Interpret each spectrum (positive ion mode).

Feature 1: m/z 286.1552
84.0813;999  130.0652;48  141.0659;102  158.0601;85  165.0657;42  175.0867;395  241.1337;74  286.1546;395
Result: C16H20N3O2+; most likely C16H19N3O2 as [M+H]+. No structure assigned. Confidence 0.87. Elutes at 102 s.
Peaks: 286.1546: precursor | 241.1337: C15H17N2O+ loss of CH3NO | 175.0867: C10H11N2O+ loss of C6H9NO | 165.0657: C8H9N2O2+ loss of C8H11N | 158.0601: C10H8NO+ loss of C6H12N2O | 141.0659: C6H9N2O2+ loss of C10H11N | 130.0652: C9H8N+ loss of C7H12N2O2 | 84.0813: C5H10N+
Structure candidates for C16H19N3O2 [M+H]+, most likely first: NC1(C(=O)NCc2cc(=O)[nH]c3ccccc23)CCCC1 0.11 | N-[(2-oxo-1H-quinolin-4-yl)methyl]piperidine-2-carboxamide, O=C(NCc1cc(=O)[nH]c2ccccc12)C1CCCCN1 0.05 | none of these 0.84

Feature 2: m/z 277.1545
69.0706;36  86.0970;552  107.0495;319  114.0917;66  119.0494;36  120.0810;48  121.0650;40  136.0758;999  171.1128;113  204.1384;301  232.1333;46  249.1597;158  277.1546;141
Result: Level 2: Cyclo(Tyr-Leu) | C15H20N2O3 | [M+H]+ | Oc1ccc(CC2NC(=O)C(CC(C)C)NC2=O)cc1 Stereochemistry is not determined. Elutes at 100 s.
Peaks: 277.1546: precursor | 249.1597: C14H21N2O2+ loss of CO | 232.1333: C14H18NO2+ loss of CH3NO | 204.1384: C13H18NO+ loss of C2H3NO2 | 171.1128: C8H15N2O2+ loss of C7H6O | 136.0758: C8H10NO+ loss of C7H11NO2 | 121.0650: C8H9O+ loss of C7H12N2O2 | 119.0494: C8H7O+ loss of C7H14N2O2 | 114.0917: C6H12NO+ loss of C9H9NO2 | 107.0495: C7H7O+ loss of C8H14N2O2 | 86.0970: C5H12N+ loss of C10H9NO3 | 69.0706: C5H9+

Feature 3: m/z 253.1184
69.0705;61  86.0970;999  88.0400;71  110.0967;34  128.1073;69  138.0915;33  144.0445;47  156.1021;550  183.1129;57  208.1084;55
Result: Ion formula C12H17N2O4+; adduct and structure open. Confidence 0.98. Elutes at 104 s.
Peaks: 183.1129: C9H15N2O2+ loss of C3H2O2 | 156.1021: C8H14NO2+ loss of C4H3NO2 | 144.0445: C9H6NO+ loss of C3H11NO3 | 128.1073: C7H14NO+ loss of C5H3NO3 | 88.0400: C3H6NO2+ loss of C9H11NO2 | 86.0970: C5H12N+ loss of C7H5NO4 | 69.0705: C5H9+ loss of C7H8N2O4

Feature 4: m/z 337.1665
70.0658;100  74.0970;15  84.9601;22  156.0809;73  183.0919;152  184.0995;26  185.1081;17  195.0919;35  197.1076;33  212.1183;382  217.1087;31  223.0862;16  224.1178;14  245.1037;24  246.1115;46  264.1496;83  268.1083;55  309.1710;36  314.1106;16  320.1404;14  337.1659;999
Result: C19H21N4O2+; most likely C19H20N4O2 as [M+H]+. No structure assigned. Class: Carboxylic acids and derivatives. Confidence 0.92. Elutes at 94 s.
Peaks: 337.1659: precursor | 309.1710: C18H21N4O+ loss of CO | 268.1083: C15H14N3O2+ loss of C4H7N | 264.1496: C17H18N3+ loss of C2H3NO2 | 246.1115: C12H14N4O2+• | 245.1037: C12H13N4O2+ loss of C7H8 | 223.0862: C14H11N2O+ loss of C5H10N2O | 217.1087: C11H13N4O+ loss of C8H8O | 212.1183: C13H14N3+ loss of C6H7NO2 | 197.1076: C13H13N2+ loss of C6H8N2O2 | 195.0919: C13H11N2+ loss of C6H10N2O2 | 185.1081: C12H13N2+ loss of C7H8N2O2 | 183.0919: C12H11N2+ loss of C7H10N2O2 | 156.0809: C11H10N+ loss of C8H11N3O2 | 70.0658: C4H8N+
Structure candidates for C19H20N4O2 [M+H]+, most likely first: O=C1C2Cc3[nH]cnc3C(Cc3ccccc3)N2C(=O)C2CCCN12 (in silico) 0.11 | O=C1NC(Cc2ncn3c2CCc2ccccc2-3)C(=O)N2CCCC12 (in silico) 0.04 | none of these 0.85

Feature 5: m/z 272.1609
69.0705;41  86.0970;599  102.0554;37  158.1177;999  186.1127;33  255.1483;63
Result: Ion formula probably C12H22N3O4+. Confidence 0.51. Elutes at 96 s.
Peaks: 158.1177: C8H16NO2+ loss of C4H6N2O2 | 86.0970: C5H12N+ loss of C7H10N2O4 | 69.0705: C5H9+

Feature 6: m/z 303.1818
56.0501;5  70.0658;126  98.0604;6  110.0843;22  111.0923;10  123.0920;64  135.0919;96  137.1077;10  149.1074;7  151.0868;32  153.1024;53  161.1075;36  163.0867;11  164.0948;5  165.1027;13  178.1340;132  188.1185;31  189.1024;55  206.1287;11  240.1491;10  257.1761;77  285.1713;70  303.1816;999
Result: Ion formula C16H23N4O2+; adduct and structure open. Confidence 0.99. Elutes at 97 s.
Peaks: 303.1816: precursor | 285.1713: C16H21N4O+ loss of H2O | 257.1761: C15H21N4+ loss of CH2O2 | 240.1491: C15H18N3+ loss of CH5NO2 | 206.1287: C11H16N3O+ loss of C5H7NO | 189.1024: C11H13N2O+ loss of C5H10N2O | 188.1185: C11H14N3+ loss of C5H9NO2 | 178.1340: C10H16N3+ loss of C6H7NO2 | 165.1027: C9H13N2O+ loss of C7H10N2O | 163.0867: C9H11N2O+ loss of C7H12N2O | 161.1075: C10H13N2+ loss of C6H10N2O2 | 153.1024: C8H13N2O+ loss of C8H10N2O | 151.0868: C8H11N2O+ loss of C8H12N2O | 149.1074: C9H13N2+ loss of C7H10N2O2 | 137.1077: C8H13N2+ loss of C8H10N2O2 | 135.0919: C8H11N2+ loss of C8H12N2O2 | 123.0920: C7H11N2+ loss of C9H12N2O2 | 111.0923: C6H11N2+ loss of C10H12N2O2 | 98.0604: C5H8NO+ | 70.0658: C4H8N+

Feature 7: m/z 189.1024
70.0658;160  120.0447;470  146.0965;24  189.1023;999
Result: C11H13N2O+; most likely C11H12N2O as [M+H]+. No structure assigned. Confidence 0.93. Elutes at 104 s.
Peaks: 189.1023: precursor | 146.0965: C10H12N+ loss of HNCO | 120.0447: C7H6NO+ loss of C4H7N | 70.0658: C4H8N+ loss of C7H5NO
Structure candidates for C11H12N2O [M+H]+, most likely first: 1,2,3,9-tetrahydropyrrolo[2,1-b]quinazolin-9-ol, OC1c2ccccc2N=C2CCCN21 0.49 | 2-propan-2-yl-3H-quinazolin-4-one, CC(C)c1nc2ccccc2c(=O)[nH]1 0.06 | none of these 0.45

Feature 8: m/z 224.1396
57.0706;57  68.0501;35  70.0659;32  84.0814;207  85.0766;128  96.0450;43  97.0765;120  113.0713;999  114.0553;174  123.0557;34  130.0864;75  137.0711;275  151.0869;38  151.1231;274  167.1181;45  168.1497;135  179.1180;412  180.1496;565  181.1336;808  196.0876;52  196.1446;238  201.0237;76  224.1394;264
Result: Ion formula C11H18N3O2+; adduct and structure open. Confidence 0.93. Elutes at 103 s.
Peaks: 224.1394: precursor | 196.1446: C10H18N3O+ loss of CO | 181.1336: C10H17N2O+ loss of HNCO | 180.1496: C10H18N3+ loss of CO2 | 179.1180: C10H15N2O+ loss of CH3NO | 168.1497: C9H18N3+ loss of C2O2 | 167.1181: C9H15N2O+ loss of C2H3NO | 151.1231: C9H15N2+ loss of C2H3NO2 | 137.0711: C7H9N2O+ loss of C4H9NO | 130.0864: C6H12NO2+ loss of C5H6N2 | 114.0553: C5H8NO2+ loss of C6H10N2 | 113.0713: C5H9N2O+ loss of C6H9NO | 97.0765: C5H9N2+ loss of C6H9NO2 | 96.0450: C5H6NO+ loss of C6H12N2O | 85.0766: C4H9N2+ loss of C7H9NO2 | 84.0814: C5H10N+ loss of C6H8N2O2 | 57.0706: C4H9+ loss of C7H9N3O2

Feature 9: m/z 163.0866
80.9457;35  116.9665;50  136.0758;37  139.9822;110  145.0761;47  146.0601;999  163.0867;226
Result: Ion formula C9H11N2O+; adduct and structure open. Confidence 0.99. Elutes at 103 s.
Peaks: 163.0867: precursor | 146.0601: C9H8NO+ loss of NH3 | 145.0761: C9H9N2+ loss of H2O

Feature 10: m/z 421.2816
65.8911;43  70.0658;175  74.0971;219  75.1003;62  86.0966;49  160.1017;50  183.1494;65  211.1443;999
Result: Ion formula C22H37N4O4+; adduct and structure open. Confidence 1.00. Elutes at 90 s.
Peaks: 211.1443: C11H19N2O2+ | 183.1494: C10H19N2O+ | 86.0966: C5H12N+ | 74.0971: C4H12N+ | 70.0658: C4H8N+

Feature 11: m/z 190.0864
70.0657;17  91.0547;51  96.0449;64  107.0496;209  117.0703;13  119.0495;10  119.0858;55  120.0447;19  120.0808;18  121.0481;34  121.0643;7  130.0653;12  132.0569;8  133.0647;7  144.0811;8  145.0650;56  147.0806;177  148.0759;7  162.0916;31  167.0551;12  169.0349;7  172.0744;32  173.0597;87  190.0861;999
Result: Ion formula C11H12NO2+; adduct and structure open. Confidence 0.98. Elutes at 102 s.
Peaks: 190.0861: precursor | 173.0597: C11H9O2+ loss of NH3 | 162.0916: C10H12NO+ loss of CO | 147.0806: C10H11O+ loss of HNCO | 145.0650: C10H9O+ loss of CH3NO | 130.0653: C9H8N+ loss of C2H4O2 | 120.0808: C8H10N+ loss of C3H2O2 | 120.0447: C7H6NO+ loss of C4H6O | 119.0858: C9H11+ loss of C2HNO2 | 119.0495: C8H7O+ loss of C3H5NO | 117.0703: C9H9+ loss of C2H3NO2 | 107.0496: C7H7O+ loss of C4H5NO | 96.0449: C5H6NO+ loss of C6H6O | 91.0547: C7H7+ loss of C4H5NO2 | 70.0657: C4H8N+ loss of C7H4O2

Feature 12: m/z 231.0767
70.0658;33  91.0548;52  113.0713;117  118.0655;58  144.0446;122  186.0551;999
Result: C12H11N2O3+; most likely C12H10N2O3 as [M+H]+. No structure assigned. Confidence 0.72. Elutes at 104 s.
Peaks: 186.0551: C11H8NO2+ loss of CH3NO | 144.0446: C9H6NO+ loss of C3H5NO2 | 118.0655: C8H8N+ loss of C4H3NO3 | 91.0548: C7H7+ loss of C5H4N2O3

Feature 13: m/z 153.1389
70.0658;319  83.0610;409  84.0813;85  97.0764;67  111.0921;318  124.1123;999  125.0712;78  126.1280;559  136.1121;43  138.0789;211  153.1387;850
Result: Ion formula C9H17N2+; adduct and structure open. Confidence 0.98. Elutes at 90 s.
Peaks: 153.1387: precursor | 136.1121: C9H14N+ loss of NH3 | 126.1280: C8H16N+ loss of HCN | 124.1123: C8H14N+ loss of CH3N | 111.0921: C6H11N2+ loss of C3H6 | 97.0764: C5H9N2+ loss of C4H8 | 84.0813: C5H10N+ loss of C4H7N | 83.0610: C4H7N2+ loss of C5H10 | 70.0658: C4H8N+ loss of C5H9N

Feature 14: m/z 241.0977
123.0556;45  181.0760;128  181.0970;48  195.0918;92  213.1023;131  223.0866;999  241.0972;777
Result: Ion formula C14H13N2O2+; adduct and structure open. Confidence 1.00. Elutes at 101 s.
Peaks: 241.0972: precursor | 223.0866: C14H11N2O+ loss of H2O | 213.1023: C13H13N2O+ loss of CO | 195.0918: C13H11N2+ loss of CH2O2 | 181.0760: C12H9N2+ loss of C2H4O2 | 123.0556: C6H7N2O+ loss of C8H6O

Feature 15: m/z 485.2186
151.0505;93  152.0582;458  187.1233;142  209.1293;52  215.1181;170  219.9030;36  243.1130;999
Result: Ion formula C28H29N4O4+; adduct and structure open. Confidence 0.92. Elutes at 89 s.
Peaks: 243.1130: C14H15N2O2+ | 215.1181: C13H15N2O+ | 209.1293: C11H17N2O2+ | 187.1233: C12H15N2+ | 152.0582: C7H8N2O2+• | 151.0505: C7H7N2O2+

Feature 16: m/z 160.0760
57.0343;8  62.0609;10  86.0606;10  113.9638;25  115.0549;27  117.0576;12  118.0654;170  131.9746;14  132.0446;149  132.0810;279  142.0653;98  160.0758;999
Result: Ion formula C10H10NO+; adduct and structure open. Confidence 1.00. Elutes at 94 s.
Peaks: 160.0758: precursor | 142.0653: C10H8N+ loss of H2O | 132.0810: C9H10N+ loss of CO | 132.0446: C8H6NO+ loss of C2H4 | 118.0654: C8H8N+ loss of C2H2O | 115.0549: C9H7+ loss of CH3NO

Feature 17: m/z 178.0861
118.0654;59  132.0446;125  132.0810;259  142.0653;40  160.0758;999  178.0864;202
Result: C10H12NO2+; most likely C10H11NO2 as [M+H]+. No structure assigned. Confidence 0.90. Elutes at 94 s.
Peaks: 178.0864: precursor | 160.0758: C10H10NO+ loss of H2O | 142.0653: C10H8N+ loss of 2 H2O | 132.0810: C9H10N+ loss of CH2O2 | 132.0446: C8H6NO+ loss of C2H6O | 118.0654: C8H8N+ loss of C2H4O2
Structure candidates for C10H11NO2 [M+H]+, most likely first: 3-(2-hydroxyethyl)-1,3-dihydroindol-2-one, O=C1Nc2ccccc2C1CCO 0.09 | 3-hydroxy-1,3,4,5-tetrahydro-1-benzazepin-2-one, O=C1Nc2ccccc2CCC1O 0.08 | 3a-Hydroxyfuroindoline, OC12CCOC1Nc1ccccc12 0.04 | CC1c2ccccc2NC(=O)C1O (in silico) 0.03 | none of these 0.76

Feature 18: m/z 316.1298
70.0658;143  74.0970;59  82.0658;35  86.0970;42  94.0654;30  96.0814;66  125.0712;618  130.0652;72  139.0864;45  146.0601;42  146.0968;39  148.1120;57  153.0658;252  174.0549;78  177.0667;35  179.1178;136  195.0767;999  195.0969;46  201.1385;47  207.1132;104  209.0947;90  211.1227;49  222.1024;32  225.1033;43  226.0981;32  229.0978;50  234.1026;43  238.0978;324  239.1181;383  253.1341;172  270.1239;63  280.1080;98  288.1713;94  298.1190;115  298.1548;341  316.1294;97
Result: C16H18N3O4+; most likely C16H17N3O4 as [M+H]+. No structure assigned. Confidence 0.96. Elutes at 104 s.
Peaks: 316.1294: precursor | 298.1190: C16H16N3O3+ loss of H2O | 280.1080: C16H14N3O2+ loss of 2 H2O | 270.1239: C15H16N3O2+ loss of CH2O2 | 239.1181: C15H15N2O+ loss of CH3NO3 | 238.0978: C14H12N3O+ loss of C2H6O3 | 234.1026: C15H12N3+ loss of CH6O4 | 229.0978: C13H13N2O2+ loss of C3H5NO2 | 225.1033: C14H13N2O+ loss of C2H5NO3 | 211.1227: C14H15N2+ loss of C2H3NO4 | 207.1132: C11H15N2O2+ loss of C5H3NO2 | 201.1385: C13H17N2+ loss of C3HNO4 | 195.0767: C9H11N2O3+ loss of C7H7NO | 179.1178: C10H15N2O+ loss of C6H3NO3 | 174.0549: C10H8NO2+ loss of C6H10N2O2 | 153.0658: C7H9N2O2+ loss of C9H9NO2 | 148.1120: C10H14N+ loss of C6H4N2O4 | 146.0601: C9H8NO+ loss of C7H10N2O3 | 139.0864: C7H11N2O+ loss of C9H7NO3 | 130.0652: C9H8N+ loss of C7H10N2O4 | 125.0712: C6H9N2O+ loss of C10H9NO3 | 96.0814: C6H10N+ | 86.0970: C5H12N+ | 74.0970: C4H12N+ | 70.0658: C4H8N+
Structure candidates for C16H17N3O4 [M+H]+, most likely first: Asperochramide D, O=C1NC(CC2(O)C(=O)Nc3ccccc32)C(=O)N2CCCC12 0.09 | Maremycin D2, C=C1NC(=O)C(C(C)C2(O)C(=O)N(C)c3ccccc32)NC1=O 0.03 | none of these 0.88

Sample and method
Sample origin: Bacillus subtilis
Study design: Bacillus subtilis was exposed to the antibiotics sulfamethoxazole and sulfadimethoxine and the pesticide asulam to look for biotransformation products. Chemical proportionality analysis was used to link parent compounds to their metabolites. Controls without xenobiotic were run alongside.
Treatment: untreated control
Dataset: ChemProp2-Xenobiotic Metabolism
